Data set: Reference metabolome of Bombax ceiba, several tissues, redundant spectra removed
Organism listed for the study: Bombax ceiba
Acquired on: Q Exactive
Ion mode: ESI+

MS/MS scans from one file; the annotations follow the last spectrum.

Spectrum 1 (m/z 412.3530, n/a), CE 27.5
abundant: 412.3528 [precursor] / 156.1382 [C9H18NO+]
less abundant: 226.1799 [C13H24NO2+] / 99.0808 [C6H11O+] / 98.0604 [C5H8NO+] / 81.0705 [C6H9+] / 72.0815 [C4H10N+] / 71.0862 [C5H11+]
low abundance: 394.3429 / 240.1952 [C14H26NO2+] / 208.1691 / 170.1537 / 133.1011 / 112.1123 [C7H14N+] / 109.1013 [C8H13+] / 107.0858 [C8H11+] / 105.0703 / 93.0704 / 91.0546 / 84.0814 [C5H10N+] / 81.0341 [C5H5O+] / 79.0549 / 70.0658 / 69.0704 / 69.0342 / 67.0550 [C5H7+] / 58.0659 [C3H8N+] / 55.0550
Spectrum 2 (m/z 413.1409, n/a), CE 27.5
abundant: 281.0988 / 162.0408 / 136.0616
less abundant: 120.0656 [C4H10NO3+]
low abundance: 413.1404 [precursor] / 119.0353 [C5H3N4+] / 74.0608 [C3H8NO+]
Spectrum 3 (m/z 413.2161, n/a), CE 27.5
abundant: 413.2165 [precursor] / 269.1736 / 195.1376 [C12H19O2+] / 159.1168 [C12H15+] / 149.1323 [C11H17+] / 107.0856 [C8H11+] / 97.0287 [C5H5O2+] / 93.0703 [C7H9+] / 91.0545 [C7H7+] / 85.0288 [C4H5O2+] / 83.0496 [C5H7O+] / 81.0704 [C6H9+] / 81.0340 [C5H5O+] / 79.0548 [C6H7+] / 69.0342 [C4H5O+] / 67.0549 [C5H7+] / 57.0342 [C3H5O+]
less abundant: 177.1270 [C12H17O+] / 127.0390 [C6H7O3+] / 121.1015 [C9H13+] / 117.0700 [C9H9+] / 109.0286 [C6H5O2+] / 105.0700 [C8H9+] / 99.0442 [C5H7O2+] / 95.0860 [C7H11+] / 71.0498 [C4H7O+] / 69.0704 [C5H9+] / 55.0550 [C4H7+]
Spectrum 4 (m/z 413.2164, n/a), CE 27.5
abundant: 413.2166 [precursor] / 195.1379 [C12H19O2+] / 149.1323 [C11H17+] / 127.0390 [C6H7O3+] / 107.0858 [C8H11+] / 97.0288 [C5H5O2+] / 95.0859 [C7H11+] / 93.0703 [C7H9+] / 91.0546 [C7H7+] / 85.0290 [C4H5O2+] / 83.0497 [C5H7O+] / 81.0704 [C6H9+] / 81.0341 [C5H5O+] / 79.0549 [C6H7+] / 69.0342 [C4H5O+] / 67.0550 [C5H7+] / 57.0343 [C3H5O+]
less abundant: 269.1746 [C15H25O4+] / 177.1272 [C12H17O+] / 159.1168 [C12H15+] / 133.1011 [C10H13+] / 117.0700 [C9H9+] / 109.0286 [C6H5O2+] / 105.0702 [C8H9+] / 99.0444 [C5H7O2+] / 71.0498 [C4H7O+] / 69.0706 [C5H9+] / 55.0550 [C4H7+]
Spectrum 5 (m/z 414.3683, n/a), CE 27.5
abundant: 414.3683 [precursor] / 228.1956 [C13H26NO2+] / 210.1851 [C13H24NO+] / 156.1382 [C9H18NO+]
less abundant: 170.1538 [C10H20NO+] / 135.1167 [C10H15+] / 99.0808 [C6H11O+] / 72.0815 [C4H10N+] / 69.0706 [C5H9+]
low abundance: 396.3574 / 227.2117 [C13H27N2O+] / 153.1275 [C10H17O+] / 112.1124 [C7H14N+] / 112.0758 [C6H10NO+] / 107.0857 [C8H11+] / 98.0604 [C5H8NO+] / 97.0652 [C6H9O+] / 93.0703 [C7H9+] / 91.0544 [C7H7+] / 84.0815 [C5H10N+] / 83.0859 [C6H11+] / 81.0704 [C6H9+] / 79.0550 [C6H7+] / 71.0863 [C5H11+] / 69.0340 [C4H5O+] / 67.0549 [C5H7+] / 58.0659 [C3H8N+] / 55.0551 [C4H7+]
Spectrum 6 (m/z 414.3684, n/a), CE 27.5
abundant: 414.3682 [precursor] / 228.1955 [C13H26NO2+] / 210.1850 [C13H24NO+] / 156.1381 [C9H18NO+]
less abundant: 170.1537 [C10H20NO+] / 135.1168 [C10H15+] / 99.0808 [C6H11O+] / 93.0703 [C7H9+] / 72.0813 [C4H10N+] / 71.0862 [C5H11+] / 69.0705 [C5H9+]
low abundance: 396.3577 / 227.2119 [C13H27N2O+] / 153.1272 [C10H17O+] / 112.1123 [C7H14N+] / 112.0759 [C6H10NO+] / 107.0858 [C8H11+] / 98.0604 [C5H8NO+] / 97.0651 [C6H9O+] / 95.0857 [C7H11+] / 84.0812 [C5H10N+] / 83.0861 [C6H11+] / 81.0704 [C6H9+] / 79.0548 [C6H7+] / 70.0657 [C4H8N+] / 67.0550 [C5H7+] / 58.0659 [C3H8N+] / 55.0550 [C4H7+]
Spectrum 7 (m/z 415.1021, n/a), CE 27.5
abundant: 415.1020 [precursor] / 337.0702 [C19H13O6+ (loss of C2H6O3)] / 295.0597 [C17H11O5+] / 283.0597 [C16H11O5+] / 121.0285 [C7H5O2+] / 119.0493 [C8H7O+]
less abundant: 397.0916 [C21H17O8+ (loss of H2O)] / 379.0806 [C21H15O7+ (loss of 2 H2O)] / 367.0807 [C20H15O7+ (loss of CH4O2)] / 349.0703 [C20H13O6+ (loss of CH6O3)] / 323.0907 / 309.0747 / 219.0286 [C11H7O5+] / 191.0338 [C10H7O4+] / 183.0289 [C8H7O5+] / 165.0182 [C8H5O4+] / 163.0388 [C9H7O3+] / 91.0546
low abundance: 313.0698 / 307.0598 / 296.0630 / 281.0802 / 279.0470 / 271.0593 / 267.0653 [C16H11O4+] / 205.0492 / 177.0180 [C9H5O4+] / 61.0292
Spectrum 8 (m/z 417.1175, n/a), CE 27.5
abundant: 367.0807 [C20H15O7+ (loss of CH6O2)] / 192.0778 [C11H12O3+•] / 167.0701 [C9H11O3+] / 161.0596 [C10H9O2+] / 160.0518 [C10H8O2+•] / 132.0569 [C9H8O+•] / 131.0490 [C9H7O+] / 105.0702 [C8H9+]
less abundant: 399.1068 [C21H19O8+ (loss of H2O)] / 368.0850 / 207.0286 [C10H7O5+] / 193.0853 [C11H13O3+] / 191.0700 [C11H11O3+] / 181.0495 [C9H9O4+] / 180.0780 / 179.0338 [C9H7O4+] / 177.0547 [C10H9O3+] / 175.0749 [C11H11O2+] / 161.0232 [C9H5O3+] / 133.0650 [C9H9O+] / 133.0285 [C8H5O2+] / 123.0441 [C7H7O2+] / 115.0543 [C9H7+] / 105.0338 / 104.0623 / 103.0546 [C8H7+] / 95.0495 [C6H7O+] / 91.0547 [C7H7+]

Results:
1 (412.3530): Composition C23H46N3O3+; not identified further.
2 (413.1409): N6-Threonylcarbamoyladenosine, C15H20N6O8, [M+H]+, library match (level 2). SMILES C1(O)C(CO)OC(n2cnc3c(NC(=O)NC(C(=O)O)C(C)O)ncnc32)C1O. Compound class: Nucleosides, nucleotides, and analogues / Purine nucleosides.
3 (413.2161): Composition C21H33O8+; not identified further.
4 (413.2164): Composition C21H33O8+; not identified further.
5 (414.3683): Likely formula C23H47N3O3 ([M+H]+, ion C23H48N3O3+). Estimated probability 0.77.
6 (414.3684): Likely formula C23H47N3O3 ([M+H]+, ion C23H48N3O3+).
7 (415.1021): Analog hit: Eriodictyol-7-O-glucoside | O=C1CC(c2ccc(O)c(O)c2)Oc2cc(OC3OC(CO)C(O)C(O)C3O)cc(O)c21 | [M+H-H2O]+ | delta -18.0106 | -H2O. Ion formula C21H19O9+. The scaffold is a hypothesis.
8 (417.1175): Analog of Cleomiscosin A (COc1cc(C2Oc3c(OC)cc4ccc(=O)oc4c3OC2CO)ccc1O); mass difference +30.0106, +CH2O. So [M+H]+ of C21H20O9. The formula is firmer than the structure.
